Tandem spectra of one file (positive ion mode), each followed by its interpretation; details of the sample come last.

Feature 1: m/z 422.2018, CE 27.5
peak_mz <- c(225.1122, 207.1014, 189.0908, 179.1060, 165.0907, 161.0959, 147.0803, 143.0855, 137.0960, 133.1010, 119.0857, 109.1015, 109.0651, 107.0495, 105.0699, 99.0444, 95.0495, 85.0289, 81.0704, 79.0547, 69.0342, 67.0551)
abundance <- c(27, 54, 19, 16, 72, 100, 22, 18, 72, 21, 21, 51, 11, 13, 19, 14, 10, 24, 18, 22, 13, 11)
assignment <- c("C12H17O4+", "C12H15O3+", "C12H13O2+", "C11H15O2+", "C10H13O2+", "C11H13O+", "C10H11O+", "C11H11+", "C9H13O+", "C10H13+", "C9H11+", "C8H13+", "C7H9O+", "C7H7O+", "C8H9+", "C5H7O2+", "C6H7O+", "C4H5O2+", "C6H9+", "C6H7+", "C4H5O+", "C5H7+")
Ion C18H32NO10+, likely [M+NH4]+ of C18H28O10; structure open.
Ranked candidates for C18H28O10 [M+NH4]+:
CC(=CC=CCC(C)C(O)CC(=O)O)C(=O)OC1OC(CO)C(O)C(O)C1O, p=0.06
CC(=CC=CCC(C)C(CC(=O)O)OC1OC(CO)C(O)C(O)C1O)C(=O)O, p=0.04
other, p=0.90

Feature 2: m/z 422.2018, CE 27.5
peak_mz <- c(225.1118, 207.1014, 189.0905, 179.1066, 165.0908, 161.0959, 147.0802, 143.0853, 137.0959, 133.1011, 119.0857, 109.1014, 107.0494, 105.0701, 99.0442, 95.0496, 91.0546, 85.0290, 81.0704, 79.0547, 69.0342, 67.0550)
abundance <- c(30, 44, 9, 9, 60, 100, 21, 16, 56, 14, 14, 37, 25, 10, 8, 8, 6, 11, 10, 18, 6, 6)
assignment <- c("C12H17O4+", "C12H15O3+", "C12H13O2+", "C11H15O2+", "C10H13O2+", "C11H13O+", "C10H11O+", "C11H11+", "C9H13O+", "C10H13+", "C9H11+", "C8H13+", "C7H7O+", "C8H9+", "C5H7O2+", "C6H7O+", "C7H7+", "C4H5O2+", "C6H9+", "C6H7+", "C4H5O+", "C5H7+")
Ion C18H32NO10+, likely [M+NH4]+ of C18H28O10; structure open.
Ranked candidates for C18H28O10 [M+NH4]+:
CC(=CC=CCC(C)C(O)CC(=O)O)C(=O)OC1OC(CO)C(O)C(O)C1O, p=0.06
CC(=CC=CCC(C)C(CC(=O)O)OC1OC(CO)C(O)C(O)C1O)C(=O)O, p=0.04
other, p=0.90

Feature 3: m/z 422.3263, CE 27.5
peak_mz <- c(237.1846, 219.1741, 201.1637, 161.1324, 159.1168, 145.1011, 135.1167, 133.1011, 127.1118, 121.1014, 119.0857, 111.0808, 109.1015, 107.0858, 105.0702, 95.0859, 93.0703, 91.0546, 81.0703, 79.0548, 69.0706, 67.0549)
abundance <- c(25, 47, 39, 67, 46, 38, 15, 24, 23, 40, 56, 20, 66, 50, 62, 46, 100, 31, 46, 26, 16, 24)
assignment <- c("C15H25O2+", "C15H23O+", "C15H21+", "C12H17+", "C12H15+", "C11H13+", "C10H15+", "C10H13+", "C8H15O+", "C9H13+", "C9H11+", "C7H11O+", "C8H13+", "C8H11+", "C8H9+", "C7H11+", "C7H9+", "C7H7+", "C6H9+", "C6H7+", "C5H9+", "C5H7+")
The ion is C25H44NO4+. Class: Prenol lipids.

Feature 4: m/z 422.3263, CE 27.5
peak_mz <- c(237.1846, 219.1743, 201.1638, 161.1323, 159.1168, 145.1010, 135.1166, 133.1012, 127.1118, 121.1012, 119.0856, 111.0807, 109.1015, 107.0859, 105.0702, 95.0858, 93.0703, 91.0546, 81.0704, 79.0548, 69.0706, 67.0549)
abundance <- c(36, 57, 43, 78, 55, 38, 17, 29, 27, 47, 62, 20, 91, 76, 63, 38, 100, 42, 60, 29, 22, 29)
assignment <- c("C15H25O2+", "C15H23O+", "C15H21+", "C12H17+", "C12H15+", "C11H13+", "C10H15+", "C10H13+", "C8H15O+", "C9H13+", "C9H11+", "C7H11O+", "C8H13+", "C8H11+", "C8H9+", "C7H11+", "C7H9+", "C7H7+", "C6H9+", "C6H7+", "C5H9+", "C5H7+")
The ion is C25H44NO4+. Class: Prenol lipids.

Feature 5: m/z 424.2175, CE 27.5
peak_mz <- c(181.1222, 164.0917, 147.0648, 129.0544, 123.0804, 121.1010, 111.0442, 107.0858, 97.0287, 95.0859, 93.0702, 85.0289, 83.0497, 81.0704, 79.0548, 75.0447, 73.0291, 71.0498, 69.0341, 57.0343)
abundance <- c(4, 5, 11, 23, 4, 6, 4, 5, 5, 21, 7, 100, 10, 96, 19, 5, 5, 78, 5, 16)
assignment <- c("C11H17O2+", "C6H14NO4+", "C6H11O4+", "C6H9O3+", "C8H11O+", "C9H13+", "C6H7O2+", "C8H11+", "C5H5O2+", "C7H11+", "C7H9+", "C4H5O2+", "C5H7O+", "C6H9+", "C6H7+", "C3H7O2+", "C3H5O2+", "C4H7O+", "C4H5O+", "C3H5O+")
Ion C18H34NO10+, likely [M+NH4]+ of C18H30O10; structure open.

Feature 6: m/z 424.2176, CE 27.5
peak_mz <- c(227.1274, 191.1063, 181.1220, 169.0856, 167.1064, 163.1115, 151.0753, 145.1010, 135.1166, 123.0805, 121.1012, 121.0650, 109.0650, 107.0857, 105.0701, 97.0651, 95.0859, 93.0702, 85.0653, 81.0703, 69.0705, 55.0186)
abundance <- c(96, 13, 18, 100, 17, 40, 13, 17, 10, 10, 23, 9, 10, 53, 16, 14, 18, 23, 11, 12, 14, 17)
assignment <- c("C12H19O4+", "C12H15O2+", "C11H17O2+", "C9H13O3+", "C10H15O2+", "C11H15O+", "C9H11O2+", "C11H13+", "C10H15+", "C8H11O+", "C9H13+", "C8H9O+", "C7H9O+", "C8H11+", "C8H9+", "C6H9O+", "C7H11+", "C7H9+", "C5H9O+", "C6H9+", "C5H9+", "C3H3O+")
The ion is C18H34NO10+.

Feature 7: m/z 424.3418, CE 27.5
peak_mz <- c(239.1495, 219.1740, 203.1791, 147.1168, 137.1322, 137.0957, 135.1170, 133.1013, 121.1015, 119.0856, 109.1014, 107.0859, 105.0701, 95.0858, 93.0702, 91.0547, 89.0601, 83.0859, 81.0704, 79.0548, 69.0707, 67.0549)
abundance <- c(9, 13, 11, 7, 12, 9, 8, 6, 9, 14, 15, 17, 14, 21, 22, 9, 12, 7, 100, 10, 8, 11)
assignment <- c(NA, "C15H23O+", "C15H23+", "C11H15+", "C10H17+", "C9H13O+", "C10H15+", "C10H13+", "C9H13+", "C9H11+", "C8H13+", "C8H11+", "C8H9+", "C7H11+", "C7H9+", "C7H7+", NA, "C6H11+", "C6H9+", "C6H7+", "C5H9+", "C5H7+")
Ion C25H46NO4+, likely [M+NH4]+ of C25H42O4; structure open.

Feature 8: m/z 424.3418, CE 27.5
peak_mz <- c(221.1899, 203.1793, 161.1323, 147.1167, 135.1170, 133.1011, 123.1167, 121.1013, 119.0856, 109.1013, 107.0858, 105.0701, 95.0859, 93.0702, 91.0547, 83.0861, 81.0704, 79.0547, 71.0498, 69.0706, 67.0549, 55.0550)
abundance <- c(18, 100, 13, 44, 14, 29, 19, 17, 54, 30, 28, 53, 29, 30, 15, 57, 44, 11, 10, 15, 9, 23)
assignment <- c("C15H25O+", "C15H23+", "C12H17+", "C11H15+", "C10H15+", "C10H13+", "C9H15+", "C9H13+", "C9H11+", "C8H13+", "C8H11+", "C8H9+", "C7H11+", "C7H9+", "C7H7+", "C6H11+", "C6H9+", "C6H7+", "C4H7O+", "C5H9+", "C5H7+", "C4H7+")
The ion is C25H46NO4+.

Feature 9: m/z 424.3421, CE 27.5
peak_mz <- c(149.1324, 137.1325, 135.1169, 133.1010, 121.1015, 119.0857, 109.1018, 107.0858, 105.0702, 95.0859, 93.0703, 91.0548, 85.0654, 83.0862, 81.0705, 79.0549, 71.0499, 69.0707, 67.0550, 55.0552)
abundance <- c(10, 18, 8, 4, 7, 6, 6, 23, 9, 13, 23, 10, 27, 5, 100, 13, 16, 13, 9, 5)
assignment <- c("C11H17+", "C10H17+", "C10H15+", "C10H13+", "C9H13+", "C9H11+", "C8H13+", "C8H11+", "C8H9+", "C7H11+", "C7H9+", "C7H7+", "C5H9O+", "C6H11+", "C6H9+", "C6H7+", "C4H7O+", "C5H9+", "C5H7+", "C4H7+")
Ion C25H46NO4+, likely [M+NH4]+ of C25H42O4; structure open.

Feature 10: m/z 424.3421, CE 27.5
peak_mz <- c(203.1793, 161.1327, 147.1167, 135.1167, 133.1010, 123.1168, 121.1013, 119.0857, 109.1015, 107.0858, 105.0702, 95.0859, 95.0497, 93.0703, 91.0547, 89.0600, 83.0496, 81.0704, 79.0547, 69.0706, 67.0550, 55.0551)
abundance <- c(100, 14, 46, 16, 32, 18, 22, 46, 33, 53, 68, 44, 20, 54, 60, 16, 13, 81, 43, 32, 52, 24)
assignment <- c("C15H23+", "C12H17+", "C11H15+", "C10H15+", "C10H13+", "C9H15+", "C9H13+", "C9H11+", "C8H13+", "C8H11+", "C8H9+", "C7H11+", "C6H7O+", "C7H9+", "C7H7+", NA, "C5H7O+", "C6H9+", "C6H7+", "C5H9+", "C5H7+", "C4H7+")
Ion C25H46NO4+, likely [M+NH4]+ of C25H42O4; structure open.

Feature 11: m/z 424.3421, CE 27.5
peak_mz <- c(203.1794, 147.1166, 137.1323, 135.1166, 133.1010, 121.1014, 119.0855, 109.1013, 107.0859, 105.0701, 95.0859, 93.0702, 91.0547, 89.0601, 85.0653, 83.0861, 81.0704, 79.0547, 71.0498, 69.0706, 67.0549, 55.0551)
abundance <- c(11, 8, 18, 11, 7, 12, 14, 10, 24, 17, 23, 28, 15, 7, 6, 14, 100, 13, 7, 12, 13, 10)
assignment <- c("C15H23+", "C11H15+", "C10H17+", "C10H15+", "C10H13+", "C9H13+", "C9H11+", "C8H13+", "C8H11+", "C8H9+", "C7H11+", "C7H9+", "C7H7+", NA, "C5H9O+", "C6H11+", "C6H9+", "C6H7+", "C4H7O+", "C5H9+", "C5H7+", "C4H7+")
Ion C25H46NO4+, likely [M+NH4]+ of C25H42O4; structure open.

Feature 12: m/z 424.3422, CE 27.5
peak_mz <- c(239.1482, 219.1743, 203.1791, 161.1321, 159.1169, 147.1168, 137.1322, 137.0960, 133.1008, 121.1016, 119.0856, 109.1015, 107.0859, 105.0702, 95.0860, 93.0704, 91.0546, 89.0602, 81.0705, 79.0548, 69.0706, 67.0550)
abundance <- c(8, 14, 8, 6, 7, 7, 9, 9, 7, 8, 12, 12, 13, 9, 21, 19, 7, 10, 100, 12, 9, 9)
assignment <- c(NA, "C15H23O+", "C15H23+", "C12H17+", "C12H15+", "C11H15+", "C10H17+", "C9H13O+", "C10H13+", "C9H13+", "C9H11+", "C8H13+", "C8H11+", "C8H9+", "C7H11+", "C7H9+", "C7H7+", NA, "C6H9+", "C6H7+", "C5H9+", "C5H7+")
Ion C25H46NO4+, likely [M+NH4]+ of C25H42O4; structure open.

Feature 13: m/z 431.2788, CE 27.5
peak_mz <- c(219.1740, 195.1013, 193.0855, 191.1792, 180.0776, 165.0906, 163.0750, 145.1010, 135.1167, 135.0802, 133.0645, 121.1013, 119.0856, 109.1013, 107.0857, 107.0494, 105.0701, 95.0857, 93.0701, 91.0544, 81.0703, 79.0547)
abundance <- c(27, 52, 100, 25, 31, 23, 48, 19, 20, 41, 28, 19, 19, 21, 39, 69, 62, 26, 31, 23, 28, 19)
assignment <- c("C15H23O+", "C11H15O3+", "C11H13O3+", "C14H23+", "C10H12O3+•", "C10H13O2+", "C10H11O2+", "C11H13+", "C10H15+", "C9H11O+", "C9H9O+", "C9H13+", "C9H11+", "C8H13+", "C8H11+", "C7H7O+", "C8H9+", "C7H11+", "C7H9+", "C7H7+", "C6H9+", "C6H7+")
The ion is C26H39O5+. Class: Prenol lipids.

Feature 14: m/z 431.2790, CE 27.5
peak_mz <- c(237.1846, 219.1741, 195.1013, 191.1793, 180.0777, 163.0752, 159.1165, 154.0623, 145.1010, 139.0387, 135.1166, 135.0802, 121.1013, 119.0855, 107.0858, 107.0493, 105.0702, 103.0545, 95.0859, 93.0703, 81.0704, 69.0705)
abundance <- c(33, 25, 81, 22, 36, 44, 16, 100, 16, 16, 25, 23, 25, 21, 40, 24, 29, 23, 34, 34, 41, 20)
assignment <- c("C15H25O2+", "C15H23O+", "C11H15O3+", "C14H23+", "C10H12O3+•", "C10H11O2+", "C12H15+", "C8H10O3+•", "C11H13+", "C7H7O3+", "C10H15+", "C9H11O+", "C9H13+", "C9H11+", "C8H11+", "C7H7O+", "C8H9+", "C8H7+", "C7H11+", "C7H9+", "C6H9+", "C5H9+")
The ion is C26H39O5+. Class: Prenol lipids.

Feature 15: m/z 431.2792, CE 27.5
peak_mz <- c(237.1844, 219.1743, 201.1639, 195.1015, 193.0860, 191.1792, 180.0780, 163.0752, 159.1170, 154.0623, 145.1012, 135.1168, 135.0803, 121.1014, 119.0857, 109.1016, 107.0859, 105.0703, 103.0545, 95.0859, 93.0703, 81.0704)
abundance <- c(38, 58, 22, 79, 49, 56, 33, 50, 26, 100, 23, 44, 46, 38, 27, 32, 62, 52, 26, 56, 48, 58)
assignment <- c("C15H25O2+", "C15H23O+", "C15H21+", "C11H15O3+", "C11H13O3+", "C14H23+", "C10H12O3+•", "C10H11O2+", "C12H15+", "C8H10O3+•", "C11H13+", "C10H15+", "C9H11O+", "C9H13+", "C9H11+", "C8H13+", "C8H11+", "C8H9+", "C8H7+", "C7H11+", "C7H9+", "C6H9+")
The ion is C26H39O5+. Class: Prenol lipids.

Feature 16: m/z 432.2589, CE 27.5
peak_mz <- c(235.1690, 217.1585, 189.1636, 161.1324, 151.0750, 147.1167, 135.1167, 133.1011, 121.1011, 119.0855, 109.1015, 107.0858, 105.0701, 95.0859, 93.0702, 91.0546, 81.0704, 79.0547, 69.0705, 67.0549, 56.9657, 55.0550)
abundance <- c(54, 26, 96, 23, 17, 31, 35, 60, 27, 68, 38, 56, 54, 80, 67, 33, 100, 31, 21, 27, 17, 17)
assignment <- c("C15H23O2+", "C15H21O+", "C14H21+", "C12H17+", "C9H11O2+", "C11H15+", "C10H15+", "C10H13+", "C9H13+", "C9H11+", "C8H13+", "C8H11+", "C8H9+", "C7H11+", "C7H9+", "C7H7+", "C6H9+", "C6H7+", "C5H9+", "C5H7+", NA, "C4H7+")
Ion C21H38NO8+, likely [M+NH4]+ of C21H34O8; structure open. Class: Prenol lipids.

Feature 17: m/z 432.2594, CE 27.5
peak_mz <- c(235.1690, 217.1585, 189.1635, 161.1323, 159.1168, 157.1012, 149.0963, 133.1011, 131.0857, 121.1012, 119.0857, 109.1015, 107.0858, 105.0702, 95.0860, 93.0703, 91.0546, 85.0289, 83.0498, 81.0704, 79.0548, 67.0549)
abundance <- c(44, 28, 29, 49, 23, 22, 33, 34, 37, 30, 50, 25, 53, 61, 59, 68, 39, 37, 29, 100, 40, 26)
assignment <- c("C15H23O2+", "C15H21O+", "C14H21+", "C12H17+", "C12H15+", "C12H13+", "C10H13O+", "C10H13+", "C10H11+", "C9H13+", "C9H11+", "C8H13+", "C8H11+", "C8H9+", "C7H11+", "C7H9+", "C7H7+", "C4H5O2+", "C5H7O+", "C6H9+", "C6H7+", "C5H7+")
Ion C21H38NO8+, likely [M+NH4]+ of C21H34O8; structure open. Class: Prenol lipids.

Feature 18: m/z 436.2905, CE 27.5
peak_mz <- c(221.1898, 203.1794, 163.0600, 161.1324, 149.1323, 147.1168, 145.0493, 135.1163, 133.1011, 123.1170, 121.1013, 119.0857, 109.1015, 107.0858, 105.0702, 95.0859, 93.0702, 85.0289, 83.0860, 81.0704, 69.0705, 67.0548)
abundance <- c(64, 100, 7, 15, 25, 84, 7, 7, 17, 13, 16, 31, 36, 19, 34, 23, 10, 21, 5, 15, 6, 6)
assignment <- c("C15H25O+", "C15H23+", "C6H11O5+", "C12H17+", "C11H17+", "C11H15+", "C6H9O4+", "C10H15+", "C10H13+", "C9H15+", "C9H13+", "C9H11+", "C8H13+", "C8H11+", "C8H9+", "C7H11+", "C7H9+", "C4H5O2+", "C6H11+", "C6H9+", "C5H9+", "C5H7+")
Ion C21H42NO8+, likely [M+NH4]+ of C21H38O8; structure open. Class: Prenol lipids.

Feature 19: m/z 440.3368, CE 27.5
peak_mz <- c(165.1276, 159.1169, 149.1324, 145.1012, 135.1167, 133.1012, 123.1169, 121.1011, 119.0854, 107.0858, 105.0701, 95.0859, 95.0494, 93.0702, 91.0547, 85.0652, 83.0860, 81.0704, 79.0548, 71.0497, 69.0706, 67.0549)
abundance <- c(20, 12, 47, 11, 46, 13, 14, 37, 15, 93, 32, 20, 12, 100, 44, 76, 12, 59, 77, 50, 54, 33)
assignment <- c("C11H17O+", "C12H15+", "C11H17+", "C11H13+", "C10H15+", "C10H13+", "C9H15+", "C9H13+", "C9H11+", "C8H11+", "C8H9+", "C7H11+", "C6H7O+", "C7H9+", "C7H7+", "C5H9O+", "C6H11+", "C6H9+", "C6H7+", "C4H7O+", "C5H9+", "C5H7+")
Ion C25H46NO5+, likely [M+NH4]+ of C25H42O5; structure open.

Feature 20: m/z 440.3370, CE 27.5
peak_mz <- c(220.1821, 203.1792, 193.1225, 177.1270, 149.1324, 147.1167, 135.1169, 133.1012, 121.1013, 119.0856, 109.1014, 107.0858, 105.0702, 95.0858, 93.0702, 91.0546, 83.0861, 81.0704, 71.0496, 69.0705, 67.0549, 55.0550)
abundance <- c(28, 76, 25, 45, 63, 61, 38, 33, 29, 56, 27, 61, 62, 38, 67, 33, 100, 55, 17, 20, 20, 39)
assignment <- c("C15H24O+•", "C15H23+", "C12H17O2+", "C12H17O+", "C11H17+", "C11H15+", "C10H15+", "C10H13+", "C9H13+", "C9H11+", "C8H13+", "C8H11+", "C8H9+", "C7H11+", "C7H9+", "C7H7+", "C6H11+", "C6H9+", "C4H7O+", "C5H9+", "C5H7+", "C4H7+")
The ion is C25H46NO5+.

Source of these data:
Study organism: Illicium henryi
Mass spectrometer: Q Exactive
Study: Reference metabolome of Illicium henryi, several tissues, redundant spectra removed
